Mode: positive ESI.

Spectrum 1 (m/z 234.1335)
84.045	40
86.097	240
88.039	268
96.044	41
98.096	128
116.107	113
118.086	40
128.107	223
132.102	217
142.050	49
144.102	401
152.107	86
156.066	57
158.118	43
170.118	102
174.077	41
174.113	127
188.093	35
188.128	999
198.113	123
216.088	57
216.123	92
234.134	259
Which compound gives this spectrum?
Ion C10H20NO5+, likely [M+H]+ of C10H19NO5; structure open. Class: Carboxylic acids and derivatives. tR 39 s.
Candidates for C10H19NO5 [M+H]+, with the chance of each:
- CC(C)CC(NCC(O)CC(=O)O)C(=O)O (in silico): 0.16
- CC(C)CC(NCCC(O)C(=O)O)C(=O)O: 0.11
- other: 0.73
Peak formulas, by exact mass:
- m/z 84.045 C4H6NO+ (C6H14O4 lost)
- m/z 86.097 C5H12N+ (C5H8O5 lost)
- m/z 88.039 C3H6NO2+ (C7H14O3 lost)
- m/z 96.044 C5H6NO+ (C5H14O4 lost)
- m/z 98.096 C6H12N+ (C4H8O5 lost)
- m/z 116.107 C6H14NO+ (C4H6O4 lost)
- m/z 128.107 C7H14NO+ (C3H6O4 lost)
- m/z 132.102 C6H14NO2+ (C4H6O3 lost)
- m/z 144.102 C7H14NO2+ (C3H6O3 lost)
- m/z 152.107 C9H14NO+ (CH6O4 lost)
- m/z 156.066 C7H10NO3+ (C3H10O2 lost)
- m/z 158.118 C8H16NO2+ (C2H4O3 lost)
- m/z 170.118 C9H16NO2+ (CH2O2 + H2O lost)
- m/z 174.077 C7H12NO4+ (C3H8O lost)
- m/z 174.113 C8H16NO3+ (C2H4O2 lost)
- m/z 188.128 C9H18NO3+ (CH2O2 lost)
- m/z 198.113 C10H16NO3+ (2 H2O lost)
- m/z 216.123 C10H18NO4+ (H2O lost)
- m/z 234.134 C10H20NO5+ precursor

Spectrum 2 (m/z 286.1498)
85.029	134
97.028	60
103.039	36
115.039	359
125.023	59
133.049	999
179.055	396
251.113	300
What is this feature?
Ion C10H24NO8+, likely [M+NH4]+ of C10H20O8; structure open. tR 51 s.
Peak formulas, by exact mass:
- m/z 85.029 C4H5O2+
- m/z 97.028 C5H5O2+ (C5H19NO6 lost)
- m/z 115.039 C5H7O3+ (C5H17NO5 lost)
- m/z 125.023 C6H5O3+ (C4H19NO5 lost)
- m/z 133.049 C5H9O4+ (C5H15NO4 lost)
- m/z 251.113 C10H19O7+ (H2O + NH3 lost)

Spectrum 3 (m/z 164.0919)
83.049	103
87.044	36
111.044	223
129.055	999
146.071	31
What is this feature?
Composition C6H14NO4+; not identified further. tR 68 s.
Peak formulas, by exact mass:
- m/z 83.049 C5H7O+ (CH7NO3 lost)
- m/z 111.044 C6H7O2+ (2 H2O + NH3 lost)
- m/z 129.055 C6H9O3+ (H2O + NH3 lost)

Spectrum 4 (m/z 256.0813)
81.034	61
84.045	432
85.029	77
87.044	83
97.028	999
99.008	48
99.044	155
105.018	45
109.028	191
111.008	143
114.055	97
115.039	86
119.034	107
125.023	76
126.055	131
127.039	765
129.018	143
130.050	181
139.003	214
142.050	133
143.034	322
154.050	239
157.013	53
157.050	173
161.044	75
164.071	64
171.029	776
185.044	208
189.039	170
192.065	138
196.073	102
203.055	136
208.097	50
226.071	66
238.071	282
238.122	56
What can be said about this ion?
Composition C11H14NO6+; not identified further. This ion alone may not settle the call. tR 39 s.
Peak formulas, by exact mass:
- m/z 81.034 C5H5O+ (C6H9NO5 lost)
- m/z 84.045 C4H6NO+ (C7H8O5 lost)
- m/z 85.029 C4H5O2+ (C7H9NO4 lost)
- m/z 87.044 C4H7O2+ (C7H7NO4 lost)
- m/z 97.028 C5H5O2+ (C6H9NO4 lost)
- m/z 99.008 C4H3O3+ (C7H11NO3 lost)
- m/z 99.044 C5H7O2+ (C6H7NO4 lost)
- m/z 105.018 C3H5O4+ (C8H9NO2 lost)
- m/z 109.028 C6H5O2+ (C5H9NO4 lost)
- m/z 111.008 C5H3O3+ (C6H11NO3 lost)
- m/z 114.055 C5H8NO2+ (C6H6O4 lost)
- m/z 115.039 C5H7O3+ (C6H7NO3 lost)
- m/z 119.034 C4H7O4+ (C7H7NO2 lost)
- m/z 125.023 C6H5O3+ (C5H9NO3 lost)
- m/z 126.055 C6H8NO2+ (C5H6O4 lost)
- m/z 127.039 C6H7O3+ (C5H7NO3 lost)
- m/z 129.018 C5H5O4+ (C6H9NO2 lost)
- m/z 130.050 C5H8NO3+ (C6H6O3 lost)
- m/z 142.050 C6H8NO3+ (C5H6O3 lost)
- m/z 143.034 C6H7O4+ (C5H7NO2 lost)
- m/z 154.050 C7H8NO3+ (C4H6O3 lost)
- m/z 157.013 C6H5O5+ (C5H9NO lost)
- m/z 157.050 C7H9O4+ (C4H5NO2 lost)
- m/z 161.044 C6H9O5+ (C5H5NO lost)
- m/z 164.071 C9H10NO2+ (C2H4O4 lost)
- m/z 171.029 C7H7O5+ (C4H7NO lost)
- m/z 185.044 C8H9O5+ (C3H5NO lost)
- m/z 189.039 C7H9O6+ (C4H5N lost)
- m/z 192.065 C10H10NO3+ (CH2O2 + H2O lost)
- m/z 196.073 C10H12O4+•
- m/z 203.055 C8H11O6+ (C3H3N lost)
- m/z 226.071 C10H12NO5+ (CH2O lost)
- m/z 238.071 C11H12NO5+ (H2O lost)

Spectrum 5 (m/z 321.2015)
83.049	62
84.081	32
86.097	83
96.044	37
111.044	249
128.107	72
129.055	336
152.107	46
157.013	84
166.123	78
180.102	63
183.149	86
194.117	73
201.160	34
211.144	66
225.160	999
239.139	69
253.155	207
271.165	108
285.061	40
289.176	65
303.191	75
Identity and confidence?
Ion C14H29N2O6+, likely [M+H]+ of C14H28N2O6; structure open. Class: Organooxygen compounds. tR 83 s.
Peak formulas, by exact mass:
- m/z 83.049 C5H7O+
- m/z 86.097 C5H12N+
- m/z 111.044 C6H7O2+
- m/z 128.107 C7H14NO+ (C7H15NO5 lost)
- m/z 129.055 C6H9O3+ (C8H20N2O3 lost)
- m/z 152.107 C9H14NO+ (C5H15NO5 lost)
- m/z 157.013 C6H5O5+ (C8H24N2O lost)
- m/z 166.123 C10H16NO+ (C4H13NO5 lost)
- m/z 183.149 C10H19N2O+ (C4H10O5 lost)
- m/z 194.117 C11H16NO2+ (C3H13NO4 lost)
- m/z 211.144 C11H19N2O2+ (C3H10O4 lost)
- m/z 225.160 C12H21N2O2+ (C2H8O4 lost)
- m/z 239.139 C12H19N2O3+ (C2H10O3 lost)
- m/z 253.155 C13H21N2O3+ (CH8O3 lost)
- m/z 271.165 C13H23N2O4+ (CH6O2 lost)
- m/z 289.176 C13H25N2O5+ (CH4O lost)
- m/z 303.191 C14H27N2O5+ (H2O lost)

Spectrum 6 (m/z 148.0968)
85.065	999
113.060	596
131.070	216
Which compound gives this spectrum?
Composition C6H14NO3+; not identified further. tR 83 s.
Peak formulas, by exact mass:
- m/z 85.065 C5H9O+ (CH5NO2 lost)
- m/z 113.060 C6H9O2+ (H2O + NH3 lost)
- m/z 131.070 C6H11O3+ (NH3 lost)

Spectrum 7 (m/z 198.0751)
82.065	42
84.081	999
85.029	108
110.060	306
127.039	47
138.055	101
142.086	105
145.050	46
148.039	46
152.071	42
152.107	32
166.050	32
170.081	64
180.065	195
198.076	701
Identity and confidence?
Composition C9H12NO4+; not identified further. tR 57 s.
Peak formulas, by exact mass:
- m/z 82.065 C5H8N+ (C4H4O4 lost)
- m/z 84.081 C5H10N+ (C4H2O4 lost)
- m/z 85.029 C4H5O2+ (C5H7NO2 lost)
- m/z 110.060 C6H8NO+ (C3H4O3 lost)
- m/z 127.039 C6H7O3+ (C3H5NO lost)
- m/z 138.055 C7H8NO2+ (C2H4O2 lost)
- m/z 142.086 C7H12NO2+ (C2O2 lost)
- m/z 145.050 C6H9O4+ (C3H3N lost)
- m/z 148.039 C8H6NO2+ (CH6O2 lost)
- m/z 152.071 C8H10NO2+ (CH2O2 lost)
- m/z 170.081 C8H12NO3+ (CO lost)
- m/z 180.065 C9H10NO3+ (H2O lost)
- m/z 198.076 C9H12NO4+ precursor

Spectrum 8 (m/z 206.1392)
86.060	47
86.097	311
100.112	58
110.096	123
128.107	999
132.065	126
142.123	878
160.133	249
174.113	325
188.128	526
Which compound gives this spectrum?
Ion C9H20NO4+, likely [M+H]+ of C9H19NO4; structure open. Class: Carboxylic acids and derivatives. tR 78 s.
Candidates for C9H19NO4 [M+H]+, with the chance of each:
- CC(C)CC(NC(C)C(O)O)C(=O)O: 0.24
- other: 0.76
Peak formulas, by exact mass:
- m/z 86.060 C4H8NO+ (C5H12O3 lost)
- m/z 86.097 C5H12N+ (C4H8O4 lost)
- m/z 100.112 C6H14N+ (C3H6O4 lost)
- m/z 110.096 C7H12N+ (C2H8O4 lost)
- m/z 128.107 C7H14NO+ (C2H6O3 lost)
- m/z 132.065 C5H10NO3+ (C4H10O lost)
- m/z 142.123 C8H16NO+ (CH2O2 + H2O lost)
- m/z 160.133 C8H18NO2+ (CH2O2 lost)
- m/z 174.113 C8H16NO3+ (CH4O lost)
- m/z 188.128 C9H18NO3+ (H2O lost)

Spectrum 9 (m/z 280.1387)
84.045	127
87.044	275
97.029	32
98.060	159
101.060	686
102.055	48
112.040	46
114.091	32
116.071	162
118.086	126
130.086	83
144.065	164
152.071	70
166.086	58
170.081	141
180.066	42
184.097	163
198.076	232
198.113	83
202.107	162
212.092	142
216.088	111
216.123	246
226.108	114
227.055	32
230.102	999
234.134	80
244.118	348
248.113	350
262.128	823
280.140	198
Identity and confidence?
Ion C11H22NO7+, likely [M+H]+ of C11H21NO7; structure open. tR 50 s.
Peak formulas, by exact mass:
- m/z 84.045 C4H6NO+ (C7H16O6 lost)
- m/z 87.044 C4H7O2+ (C7H15NO5 lost)
- m/z 98.060 C5H8NO+ (C6H14O6 lost)
- m/z 101.060 C5H9O2+ (C6H13NO5 lost)
- m/z 102.055 C4H8NO2+ (C7H14O5 lost)
- m/z 112.040 C5H6NO2+ (C6H16O5 lost)
- m/z 116.071 C5H10NO2+ (C6H12O5 lost)
- m/z 118.086 C5H12NO2+ (C6H10O5 lost)
- m/z 130.086 C6H12NO2+ (C5H10O5 lost)
- m/z 144.065 C6H10NO3+ (C5H12O4 lost)
- m/z 152.071 C8H10NO2+ (C3H12O5 lost)
- m/z 166.086 C9H12NO2+ (C2H10O5 lost)
- m/z 170.081 C8H12NO3+ (C3H10O4 lost)
- m/z 180.066 C9H10NO3+ (C2H12O4 lost)
- m/z 184.097 C9H14NO3+ (C2H8O4 lost)
- m/z 198.076 C9H12NO4+ (C2H10O3 lost)
- m/z 198.113 C10H16NO3+ (CH6O4 lost)
- m/z 202.107 C9H16NO4+ (C2H6O3 lost)
- m/z 212.092 C10H14NO4+ (CH8O3 lost)
- m/z 216.088 C9H14NO5+ (C2H8O2 lost)
- m/z 216.123 C10H18NO4+ (CH2O2 + H2O lost)
- m/z 226.108 C11H16NO4+ (3 H2O lost)
- m/z 230.102 C10H16NO5+ (CH6O2 lost)
- m/z 234.134 C10H20NO5+ (CH2O2 lost)
- m/z 244.118 C11H18NO5+ (2 H2O lost)
- m/z 248.113 C10H18NO6+ (CH4O lost)
- m/z 262.128 C11H20NO6+ (H2O lost)
- m/z 280.140 C11H22NO7+ precursor

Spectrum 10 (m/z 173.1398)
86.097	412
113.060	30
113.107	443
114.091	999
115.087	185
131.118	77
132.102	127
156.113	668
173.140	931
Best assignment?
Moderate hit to Acetylagmatine, C(CCNC(C)=O)CN=C(N)N; C7H16N4O as [M+H]+. The formula is firmer than the structure. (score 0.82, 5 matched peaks). tR 47 s.
Peak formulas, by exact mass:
- m/z 113.107 C6H13N2+ (CH4N2O lost)
- m/z 114.091 C6H12NO+ (CH5N3 lost)
- m/z 115.087 C5H11N2O+ (C2H6N2 lost)
- m/z 131.118 C6H15N2O+ (CH2N2 lost)
- m/z 156.113 C7H14N3O+ (NH3 lost)
- m/z 173.140 C7H17N4O+ precursor

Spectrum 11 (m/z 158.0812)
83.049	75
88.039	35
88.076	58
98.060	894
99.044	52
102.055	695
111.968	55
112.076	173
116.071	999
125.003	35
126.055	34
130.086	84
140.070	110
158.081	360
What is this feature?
Level 3: related to the [M+H]+ ion of N-acetyl-dl-glutamic acid, CC(=O)NC(CCC(=O)O)C(=O)O, with -O2 (-31.9898 Da). (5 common, 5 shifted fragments) Ion C7H12NO3+, neutral C7H11NO3. Treat the relationship as a lead only. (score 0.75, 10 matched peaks). tR 71 s.
Peak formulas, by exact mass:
- m/z 83.049 C5H7O+ (C2H5NO2 lost)
- m/z 88.039 C3H6NO2+ (C4H6O lost)
- m/z 98.060 C5H8NO+ (C2H4O2 lost)
- m/z 102.055 C4H8NO2+ (C3H4O lost)
- m/z 112.076 C6H10NO+ (CH2O2 lost)
- m/z 116.071 C5H10NO2+ (C2H2O lost)
- m/z 126.055 C6H8NO2+ (CH4O lost)
- m/z 130.086 C6H12NO2+ (CO lost)
- m/z 140.070 C7H10NO2+ (H2O lost)
- m/z 158.081 C7H12NO3+ precursor

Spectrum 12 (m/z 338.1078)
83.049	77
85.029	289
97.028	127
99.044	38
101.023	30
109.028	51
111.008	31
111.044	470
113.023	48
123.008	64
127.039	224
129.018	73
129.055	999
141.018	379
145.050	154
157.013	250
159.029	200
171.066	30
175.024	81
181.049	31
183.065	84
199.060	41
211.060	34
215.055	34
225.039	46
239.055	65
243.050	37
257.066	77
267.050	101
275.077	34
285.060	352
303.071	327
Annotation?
Composition C12H20NO10+; not identified further. tR 56 s.
Peak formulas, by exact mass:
- m/z 83.049 C5H7O+
- m/z 85.029 C4H5O2+
- m/z 97.028 C5H5O2+
- m/z 109.028 C6H5O2+
- m/z 111.044 C6H7O2+
- m/z 113.023 C5H5O3+
- m/z 127.039 C6H7O3+
- m/z 129.018 C5H5O4+
- m/z 129.055 C6H9O3+
- m/z 141.018 C6H5O4+ (C6H15NO6 lost)
- m/z 145.050 C6H9O4+ (C6H11NO6 lost)
- m/z 157.013 C6H5O5+ (C6H15NO5 lost)
- m/z 159.029 C6H7O5+ (C6H13NO5 lost)
- m/z 175.024 C6H7O6+ (C6H13NO4 lost)
- m/z 183.065 C9H11O4+ (C3H9NO6 lost)
- m/z 199.060 C9H11O5+ (C3H9NO5 lost)
- m/z 225.039 C10H9O6+ (C2H11NO4 lost)
- m/z 239.055 C11H11O6+ (CH9NO4 lost)
- m/z 257.066 C11H13O7+ (CH7NO3 lost)
- m/z 267.050 C12H11O7+ (H9NO3 lost)
- m/z 285.060 C12H13O8+ (2 H2O + NH3 lost)
- m/z 303.071 C12H15O9+ (H2O + NH3 lost)

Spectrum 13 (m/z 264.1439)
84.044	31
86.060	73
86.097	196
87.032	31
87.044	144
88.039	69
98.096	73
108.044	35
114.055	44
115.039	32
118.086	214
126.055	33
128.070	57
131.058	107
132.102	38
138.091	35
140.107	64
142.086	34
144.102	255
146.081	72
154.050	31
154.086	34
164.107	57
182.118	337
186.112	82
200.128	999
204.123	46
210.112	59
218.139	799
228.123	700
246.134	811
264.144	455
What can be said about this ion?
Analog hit: a known compound | CC(C)CC(NC(C=O)C(O)C(O)C(O)CO)C(=O)O | [M+H]+ | delta -30.0106 | -CH2O. 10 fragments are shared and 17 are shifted. So [M+H]+ of C11H21NO6. The formula is firmer than the structure. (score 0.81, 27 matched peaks). tR 49 s.
Peak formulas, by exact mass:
- m/z 84.044 C4H6NO+ (C7H16O5 lost)
- m/z 86.097 C5H12N+ (C6H10O6 lost)
- m/z 87.044 C4H7O2+ (C7H15NO4 lost)
- m/z 88.039 C3H6NO2+ (C8H16O4 lost)
- m/z 98.096 C6H12N+ (C5H10O6 lost)
- m/z 114.055 C5H8NO2+ (C6H14O4 lost)
- m/z 126.055 C6H8NO2+ (C5H14O4 lost)
- m/z 132.102 C6H14NO2+ (C5H8O4 lost)
- m/z 140.107 C8H14NO+ (C3H8O5 lost)
- m/z 144.102 C7H14NO2+ (C4H8O4 lost)
- m/z 164.107 C10H14NO+ (CH8O5 lost)
- m/z 182.118 C10H16NO2+ (CH6O4 lost)
- m/z 186.112 C9H16NO3+ (C2H6O3 lost)
- m/z 200.128 C10H18NO3+ (CH2O2 + H2O lost)
- m/z 210.112 C11H16NO3+ (3 H2O lost)
- m/z 218.139 C10H20NO4+ (CH2O2 lost)
- m/z 228.123 C11H18NO4+ (2 H2O lost)
- m/z 246.134 C11H20NO5+ (H2O lost)
- m/z 264.144 C11H22NO6+ precursor

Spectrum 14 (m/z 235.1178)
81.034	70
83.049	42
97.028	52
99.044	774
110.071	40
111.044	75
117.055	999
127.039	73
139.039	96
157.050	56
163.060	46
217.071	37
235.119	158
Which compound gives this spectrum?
Ion formula probably C10H19O6+. tR 71 s.
Peak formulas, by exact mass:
- m/z 81.034 C5H5O+ (C5H14O5 lost)
- m/z 83.049 C5H7O+ (C5H12O5 lost)
- m/z 97.028 C5H5O2+ (C5H14O4 lost)
- m/z 99.044 C5H7O2+ (C5H12O4 lost)
- m/z 111.044 C6H7O2+ (C4H12O4 lost)
- m/z 117.055 C5H9O3+ (C5H10O3 lost)
- m/z 127.039 C6H7O3+ (C4H12O3 lost)
- m/z 139.039 C7H7O3+ (C3H12O3 lost)
- m/z 157.050 C7H9O4+ (C3H10O2 lost)
- m/z 163.060 C6H11O5+ (C4H8O lost)
- m/z 235.119 C10H19O6+ precursor

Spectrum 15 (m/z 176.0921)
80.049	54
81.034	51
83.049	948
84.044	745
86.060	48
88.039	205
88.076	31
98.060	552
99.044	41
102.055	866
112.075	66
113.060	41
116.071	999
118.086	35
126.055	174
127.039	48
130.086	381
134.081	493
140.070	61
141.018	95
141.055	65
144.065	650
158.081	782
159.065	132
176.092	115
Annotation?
Composition C7H14NO4+; not identified further. tR 51 s.
Peak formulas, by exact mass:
- m/z 80.049 C5H6N+ (C2H8O4 lost)
- m/z 81.034 C5H5O+ (C2H9NO3 lost)
- m/z 83.049 C5H7O+ (C2H7NO3 lost)
- m/z 84.044 C4H6NO+ (C3H8O3 lost)
- m/z 86.060 C4H8NO+ (C3H6O3 lost)
- m/z 88.039 C3H6NO2+ (C4H8O2 lost)
- m/z 98.060 C5H8NO+ (C2H6O3 lost)
- m/z 99.044 C5H7O2+ (C2H7NO2 lost)
- m/z 102.055 C4H8NO2+ (C3H6O2 lost)
- m/z 112.075 C6H10NO+ (CH2O2 + H2O lost)
- m/z 113.060 C6H9O2+ (CH5NO2 lost)
- m/z 116.071 C5H10NO2+ (C2H4O2 lost)
- m/z 126.055 C6H8NO2+ (CH6O2 lost)
- m/z 127.039 C6H7O3+ (CH7NO lost)
- m/z 130.086 C6H12NO2+ (CH2O2 lost)
- m/z 134.081 C5H12NO3+ (C2H2O lost)
- m/z 140.070 C7H10NO2+ (2 H2O lost)
- m/z 141.055 C7H9O3+ (H2O + NH3 lost)
- m/z 144.065 C6H10NO3+ (CH4O lost)
- m/z 158.081 C7H12NO3+ (H2O lost)
- m/z 159.065 C7H11O4+ (NH3 lost)
- m/z 176.092 C7H14NO4+ precursor

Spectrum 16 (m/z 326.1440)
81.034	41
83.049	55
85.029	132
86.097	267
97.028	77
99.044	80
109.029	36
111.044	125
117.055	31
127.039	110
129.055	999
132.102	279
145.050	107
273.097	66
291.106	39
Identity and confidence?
Composition C12H24NO9+; not identified further. tR 39 s.
Peak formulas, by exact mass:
- m/z 81.034 C5H5O+
- m/z 83.049 C5H7O+
- m/z 85.029 C4H5O2+
- m/z 97.028 C5H5O2+
- m/z 99.044 C5H7O2+
- m/z 111.044 C6H7O2+
- m/z 127.039 C6H7O3+ (C6H17NO6 lost)
- m/z 129.055 C6H9O3+ (C6H15NO6 lost)
- m/z 145.050 C6H9O4+ (C6H15NO5 lost)
- m/z 273.097 C12H17O7+ (2 H2O + NH3 lost)

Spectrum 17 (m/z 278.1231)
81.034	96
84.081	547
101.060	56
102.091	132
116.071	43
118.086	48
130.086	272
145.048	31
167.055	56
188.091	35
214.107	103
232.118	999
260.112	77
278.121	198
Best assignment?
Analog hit: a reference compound | CC(C)C(NC(C)C(O)O)C(=O)O | [M+H]+ | delta +86.0004 | +C3H2O3. (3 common, 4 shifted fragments) Formula C11H19NO7, [M+H]+. The scaffold is a hypothesis. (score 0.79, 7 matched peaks). tR 83 s.
Peak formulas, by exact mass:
- m/z 84.081 C5H10N+ (C6H10O7 lost)
- m/z 102.091 C5H12NO+ (C6H8O6 lost)
- m/z 130.086 C6H12NO2+ (C5H8O5 lost)
- m/z 188.091 C8H14NO4+ (C3H6O3 lost)
- m/z 214.107 C10H16NO4+ (CH2O2 + H2O lost)
- m/z 232.118 C10H18NO5+ (CH2O2 lost)
- m/z 260.112 C11H18NO6+ (H2O lost)
- m/z 278.121 C11H20NO7+ precursor

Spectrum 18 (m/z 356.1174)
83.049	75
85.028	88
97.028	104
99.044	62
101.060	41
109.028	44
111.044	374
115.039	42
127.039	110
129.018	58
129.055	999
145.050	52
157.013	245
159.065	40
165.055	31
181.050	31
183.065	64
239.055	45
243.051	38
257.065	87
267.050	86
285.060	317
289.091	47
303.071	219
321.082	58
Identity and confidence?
Ion C12H22NO11+, likely [M+NH4]+ of C12H18O11; structure open. tR 53 s.
Peak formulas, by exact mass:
- m/z 83.049 C5H7O+
- m/z 85.028 C4H5O2+
- m/z 97.028 C5H5O2+
- m/z 99.044 C5H7O2+
- m/z 101.060 C5H9O2+
- m/z 109.028 C6H5O2+
- m/z 111.044 C6H7O2+
- m/z 115.039 C5H7O3+
- m/z 127.039 C6H7O3+
- m/z 129.018 C5H5O4+
- m/z 129.055 C6H9O3+
- m/z 145.050 C6H9O4+
- m/z 157.013 C6H5O5+ (C6H17NO6 lost)
- m/z 159.065 C7H11O4+ (C5H11NO7 lost)
- m/z 183.065 C9H11O4+ (C3H11NO7 lost)
- m/z 239.055 C11H11O6+ (CH11NO5 lost)
- m/z 257.065 C11H13O7+ (CH9NO4 lost)
- m/z 267.050 C12H11O7+ (H11NO4 lost)
- m/z 285.060 C12H13O8+ (H9NO3 lost)
- m/z 303.071 C12H15O9+ (2 H2O + NH3 lost)
- m/z 321.082 C12H17O10+ (H2O + NH3 lost)

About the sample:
Source: Serratia plymuthica
Acquired on: Q-Exactive
Preparation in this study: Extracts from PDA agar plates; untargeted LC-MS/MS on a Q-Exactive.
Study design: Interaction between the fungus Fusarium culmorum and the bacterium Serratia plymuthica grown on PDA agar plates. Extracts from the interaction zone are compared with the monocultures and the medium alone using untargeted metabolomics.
Treatment: monoculture
Medium: PDA agar
Dataset: Fusarium - Serratia Interaction
